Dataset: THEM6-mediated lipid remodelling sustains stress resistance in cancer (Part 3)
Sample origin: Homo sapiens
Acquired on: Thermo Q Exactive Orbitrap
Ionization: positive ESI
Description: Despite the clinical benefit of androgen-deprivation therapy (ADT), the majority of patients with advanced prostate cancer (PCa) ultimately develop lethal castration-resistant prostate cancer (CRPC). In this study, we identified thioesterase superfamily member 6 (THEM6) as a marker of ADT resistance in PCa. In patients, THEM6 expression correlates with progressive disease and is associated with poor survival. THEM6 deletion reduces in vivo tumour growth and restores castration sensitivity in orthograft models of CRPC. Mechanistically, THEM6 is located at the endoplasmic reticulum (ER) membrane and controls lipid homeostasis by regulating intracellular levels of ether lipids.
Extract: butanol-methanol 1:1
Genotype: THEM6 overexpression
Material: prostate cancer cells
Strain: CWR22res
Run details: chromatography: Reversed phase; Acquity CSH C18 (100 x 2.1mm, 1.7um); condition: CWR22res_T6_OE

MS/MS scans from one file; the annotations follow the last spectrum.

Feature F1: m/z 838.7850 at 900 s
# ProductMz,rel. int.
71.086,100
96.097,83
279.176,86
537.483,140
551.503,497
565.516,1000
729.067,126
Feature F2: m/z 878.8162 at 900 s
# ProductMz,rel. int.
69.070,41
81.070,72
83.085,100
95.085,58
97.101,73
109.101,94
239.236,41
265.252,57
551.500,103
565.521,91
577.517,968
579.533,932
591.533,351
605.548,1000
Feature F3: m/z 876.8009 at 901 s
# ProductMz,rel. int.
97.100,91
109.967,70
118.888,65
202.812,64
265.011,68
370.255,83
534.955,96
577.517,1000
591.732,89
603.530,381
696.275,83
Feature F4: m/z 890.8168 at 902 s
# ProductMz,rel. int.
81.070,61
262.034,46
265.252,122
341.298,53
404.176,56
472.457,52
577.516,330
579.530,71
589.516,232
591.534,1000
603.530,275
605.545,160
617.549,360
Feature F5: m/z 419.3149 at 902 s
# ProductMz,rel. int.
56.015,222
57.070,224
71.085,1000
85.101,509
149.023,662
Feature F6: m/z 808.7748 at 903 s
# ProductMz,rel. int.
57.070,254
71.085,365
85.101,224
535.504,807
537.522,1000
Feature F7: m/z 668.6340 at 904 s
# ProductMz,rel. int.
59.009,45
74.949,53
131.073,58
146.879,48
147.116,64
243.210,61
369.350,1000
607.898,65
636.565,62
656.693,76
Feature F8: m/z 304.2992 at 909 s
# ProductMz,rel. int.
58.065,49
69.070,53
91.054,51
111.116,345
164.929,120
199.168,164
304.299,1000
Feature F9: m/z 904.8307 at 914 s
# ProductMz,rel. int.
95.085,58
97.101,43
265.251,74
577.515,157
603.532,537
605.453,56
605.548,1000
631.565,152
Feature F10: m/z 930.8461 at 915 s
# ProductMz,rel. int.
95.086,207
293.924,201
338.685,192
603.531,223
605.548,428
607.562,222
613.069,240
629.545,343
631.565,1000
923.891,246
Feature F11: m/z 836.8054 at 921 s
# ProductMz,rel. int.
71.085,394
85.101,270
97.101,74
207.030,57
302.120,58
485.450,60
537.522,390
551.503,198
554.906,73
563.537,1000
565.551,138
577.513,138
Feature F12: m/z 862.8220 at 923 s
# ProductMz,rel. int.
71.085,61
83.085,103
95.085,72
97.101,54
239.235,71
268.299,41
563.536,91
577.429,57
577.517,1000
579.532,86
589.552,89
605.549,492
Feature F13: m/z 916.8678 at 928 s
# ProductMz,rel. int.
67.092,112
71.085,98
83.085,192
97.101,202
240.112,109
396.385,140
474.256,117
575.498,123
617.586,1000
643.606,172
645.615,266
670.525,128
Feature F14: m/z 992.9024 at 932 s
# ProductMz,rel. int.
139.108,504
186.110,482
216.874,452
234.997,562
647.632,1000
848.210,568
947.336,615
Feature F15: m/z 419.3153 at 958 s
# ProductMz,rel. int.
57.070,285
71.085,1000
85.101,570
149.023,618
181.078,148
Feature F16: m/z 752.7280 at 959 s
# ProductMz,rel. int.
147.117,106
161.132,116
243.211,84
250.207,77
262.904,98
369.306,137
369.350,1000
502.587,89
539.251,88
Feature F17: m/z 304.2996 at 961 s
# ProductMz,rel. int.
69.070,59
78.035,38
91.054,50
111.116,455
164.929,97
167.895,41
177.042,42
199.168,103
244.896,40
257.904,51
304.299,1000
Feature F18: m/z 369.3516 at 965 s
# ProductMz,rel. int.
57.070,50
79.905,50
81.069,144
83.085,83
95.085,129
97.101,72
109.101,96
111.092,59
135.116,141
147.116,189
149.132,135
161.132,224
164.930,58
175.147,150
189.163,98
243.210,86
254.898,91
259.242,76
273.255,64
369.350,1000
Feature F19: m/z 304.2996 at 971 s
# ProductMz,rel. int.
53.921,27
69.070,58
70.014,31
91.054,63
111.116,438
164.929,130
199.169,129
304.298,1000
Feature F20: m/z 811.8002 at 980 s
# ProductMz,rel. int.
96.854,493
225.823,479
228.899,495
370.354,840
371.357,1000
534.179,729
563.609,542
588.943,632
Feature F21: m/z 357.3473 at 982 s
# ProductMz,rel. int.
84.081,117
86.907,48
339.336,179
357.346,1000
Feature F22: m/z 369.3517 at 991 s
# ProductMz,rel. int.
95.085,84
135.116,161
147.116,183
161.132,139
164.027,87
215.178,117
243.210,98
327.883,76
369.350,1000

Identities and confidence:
F1 (838.7850): Lipid: TG 49:0 (C52H100O6, [M+NH4]+).
Assigned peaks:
- 71.086 C5H11+
- 551.503 C35H67O4+
- 565.516 C36H69O4+
F2 (878.8162): Level 3: TG 52:1 | C55H104O6 | [M+NH4]+.
Assigned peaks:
- 69.070 C5H9+
- 81.070 C6H9+
- 83.085 C6H11+
- 95.085 C7H11+
- 97.101 C7H13+
- 109.101 C8H13+
- 239.236 C16H31O+
- 265.252 C18H33O+
- 551.500 C35H67O4+
- 577.517 C37H69O4+
- 579.533 C37H71O4+
- 591.533 C38H71O4+
- 605.548 C39H73O4+
F3 (876.8009): triacylglycerol; TG 52:2; C55H102O6; [M+NH4]+.
Assigned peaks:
- 97.100 C7H13+
- 577.517 C37H69O4+
F4 (890.8168): triacylglycerol; TG 53:2; C56H104O6; [M+NH4]+.
Assigned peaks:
- 81.070 C6H9+
- 265.252 C18H33O+
- 577.516 C37H69O4+
- 589.516 C38H69O4+
- 591.534 C38H71O4+
- 617.549 C40H73O4+
F5 (419.3149): Likely formula C26H42O4 ([M+H]+, ion C26H43O4+). Likely class: Benzene and substituted derivatives. Estimated probability 0.97.
Assigned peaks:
- 57.070 C4H9+
- 71.085 C5H11+
- 85.101 C6H13+
- 149.023 C8H5O3+
Structure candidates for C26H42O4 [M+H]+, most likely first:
- Diisononyl phthalate, CC(C)CCCCCCOC(=O)c1ccccc1C(=O)OCCCCCCC(C)C: 30%
- Maxacalcitol, C=C1C(=CC=C2CCCC3(C)C2CCC3C(C)OCCC(C)(C)O)CC(O)CC1O: 25%
- Bis(3,5,5-trimethylhexyl) phthalate, CC(CCOC(=O)c1ccccc1C(=O)OCCC(C)CC(C)(C)C)CC(C)(C)C: 10%
- Dinonyl phthalate, CCCCCCCCCOC(=O)c1ccccc1C(=O)OCCCCCCCCC: 6%
- CC(C)CCCCCCCOC(=O)c1ccccc1C(=O)OCCCCCC(C)C: 6%
- none of these: 23%
F6 (808.7748): Likely formula C51H98O5 ([M+NH4]+, ion C51H102NO5+). Likely class: Glycerolipids. Estimated probability 0.99.
Assigned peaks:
- 57.070 C4H9+
- 71.085 C5H11+
- 85.101 C6H13+
- 537.522 C35H69O3+
F7 (668.6340): cholesteryl ester; CE 18:1; C45H78O2; [M+NH4]+.
Assigned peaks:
- 147.116 C11H15+
- 243.210 C18H27+
- 369.350 C27H45+
F8 (304.2992): Composition C21H38N+; not identified further.
Assigned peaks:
- 58.065 C3H8N+
- 69.070 C5H9+
- 91.054 C7H7+
- 111.116 C8H15+ (C13H23N lost)
- 304.299 C21H38N+ precursor
F9 (904.8307): triacylglycerol; TG 54:2; C57H106O6; [M+NH4]+.
Assigned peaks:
- 95.085 C7H11+
- 97.101 C7H13+
- 265.251 C18H33O+
- 577.515 C37H69O4+
- 603.532 C39H71O4+
- 605.548 C39H73O4+
- 631.565 C41H75O4+
F10 (930.8461): [M+NH4]+ of TG 56:3, C59H108O6 (rule-based lipid annotation).
Assigned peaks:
- 603.531 C39H71O4+
- 605.548 C39H73O4+
- 607.562 C39H75O4+
- 631.565 C41H75O4+
F11 (836.8054): Likely formula C53H102O5 ([M+NH4]+, ion C53H106NO5+). Likely class: Glycerolipids. Estimated probability 0.96.
Assigned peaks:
- 71.085 C5H11+
- 85.101 C6H13+
- 97.101 C7H13+
- 537.522 C35H69O3+
- 551.503 C35H67O4+
- 563.537 C37H71O3+
- 565.551 C37H73O3+
F12 (862.8220): Likely formula C55H104O5 ([M+NH4]+, ion C55H108NO5+). Likely class: Glycerolipids. Estimated probability 0.93.
Assigned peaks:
- 71.085 C5H11+
- 83.085 C6H11+
- 95.085 C7H11+
- 97.101 C7H13+
- 239.235 C16H31O+
- 268.299 C18H38N+
- 563.536 C37H71O3+
- 577.517 C37H69O4+
- 579.532 C37H71O4+
- 589.552 C39H73O3+
- 605.549 C39H73O4+
F13 (916.8678): Likely formula C59H110O5 ([M+NH4]+, ion C59H114NO5+). Likely class: Glycerolipids. Estimated probability 1.00.
Assigned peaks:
- 71.085 C5H11+
- 83.085 C6H11+
- 97.101 C7H13+
- 617.586 C41H77O3+
- 645.615 C43H81O3+
F14 (992.9024): Unassigned.
F15 (419.3153): Composition C26H43O4+; not identified further. Likely class: Benzene and substituted derivatives.
Assigned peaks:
- 57.070 C4H9+
- 71.085 C5H11+
- 85.101 C6H13+
- 149.023 C8H5O3+
F16 (752.7280): [M+NH4]+ of CE 24:1, C51H90O2 (rule-based lipid annotation).
Assigned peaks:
- 147.117 C11H15+
- 161.132 C12H17+
- 369.350 C27H45+
F17 (304.2996): Composition C21H38N+; not identified further. Estimated probability 0.97.
Assigned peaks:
- 69.070 C5H9+
- 91.054 C7H7+
- 111.116 C8H15+ (C13H23N lost)
- 304.299 C21H38N+ precursor
F18 (369.3516): Composition C27H45+; not identified further. Likely class: Steroids and steroid derivatives. Possibly formed in the source. Estimated probability 1.00.
Assigned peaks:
- 57.070 C4H9+
- 81.069 C6H9+
- 83.085 C6H11+
- 95.085 C7H11+
- 97.101 C7H13+
- 109.101 C8H13+
- 135.116 C10H15+
- 147.116 C11H15+
- 149.132 C11H17+
- 161.132 C12H17+
- 175.147 C13H19+ (C14H26 lost)
- 189.163 C14H21+ (C13H24 lost)
- 243.210 C18H27+ (C9H18 lost)
- 259.242 C19H31+ (C8H14 lost)
- 369.350 C27H45+ precursor
F19 (304.2996): Composition C21H38N+; not identified further.
Assigned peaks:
- 69.070 C5H9+
- 91.054 C7H7+
- 111.116 C8H15+ (C13H23N lost)
- 304.298 C21H38N+ precursor
F20 (811.8002): Not annotated.
F21 (357.3473): Composition C21H45N2O2+; not identified further. Estimated probability 0.92.
Assigned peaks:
- 84.081 C5H10N+
- 339.336 C21H43N2O+ (H2O lost)
- 357.346 C21H45N2O2+ precursor
Structure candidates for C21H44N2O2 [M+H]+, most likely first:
- 6-amino-2-(pentadecylamino)hexanoic acid, CCCCCCCCCCCCCCCNC(CCCCN)C(=O)O: 12%
- none of these: 88%
F22 (369.3517): Composition C27H45+; not identified further. Likely class: Steroids and steroid derivatives. Estimated probability 1.00.
Assigned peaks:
- 95.085 C7H11+
- 135.116 C10H15+
- 147.116 C11H15+
- 161.132 C12H17+
- 215.178 C16H23+ (C11H22 lost)
- 243.210 C18H27+ (C9H18 lost)
- 369.350 C27H45+ precursor
